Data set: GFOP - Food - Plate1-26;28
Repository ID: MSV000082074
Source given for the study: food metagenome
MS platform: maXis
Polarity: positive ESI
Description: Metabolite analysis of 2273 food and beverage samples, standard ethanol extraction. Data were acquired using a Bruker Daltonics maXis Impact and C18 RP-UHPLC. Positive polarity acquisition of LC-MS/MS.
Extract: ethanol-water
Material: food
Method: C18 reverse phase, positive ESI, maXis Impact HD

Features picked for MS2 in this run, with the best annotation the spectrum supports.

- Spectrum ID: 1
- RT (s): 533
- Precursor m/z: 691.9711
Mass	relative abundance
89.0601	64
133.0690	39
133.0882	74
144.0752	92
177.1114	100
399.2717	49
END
Unknown.

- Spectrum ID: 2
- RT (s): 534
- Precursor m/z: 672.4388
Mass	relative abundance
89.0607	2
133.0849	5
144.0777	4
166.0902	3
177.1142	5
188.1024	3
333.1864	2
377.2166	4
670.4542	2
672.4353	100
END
Unassigned.

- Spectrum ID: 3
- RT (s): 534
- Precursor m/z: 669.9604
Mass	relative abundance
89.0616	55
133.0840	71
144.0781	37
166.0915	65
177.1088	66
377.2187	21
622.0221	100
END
No confident match or formula.

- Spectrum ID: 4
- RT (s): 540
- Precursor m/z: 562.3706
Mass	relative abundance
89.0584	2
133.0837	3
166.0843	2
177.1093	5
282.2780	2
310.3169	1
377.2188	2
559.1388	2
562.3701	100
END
Not annotated.

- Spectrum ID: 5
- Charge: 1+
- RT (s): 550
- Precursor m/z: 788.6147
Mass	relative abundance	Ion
133.0876	3
184.0732	100	C5H15NO4P+
185.0757	6
603.5353	3
788.6191	15	C44H87NO8P+ (precursor)
END
Lipid PC 36:1 (C44H86NO8P, [M+H]+); chains and positions are not fixed.

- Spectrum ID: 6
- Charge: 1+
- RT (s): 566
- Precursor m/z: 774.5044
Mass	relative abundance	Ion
133.0867	6
134.0880	3
144.0764	10
166.0930	4
177.1142	5
184.0741	9	C5H15NO4P+
188.1086	5
210.1170	3
365.1086	4
772.0063	3
774.5035	100	C44H73NO8P+ (precursor)
END
Level 3: PC 36:8 | C44H72NO8P | [M+H]+.
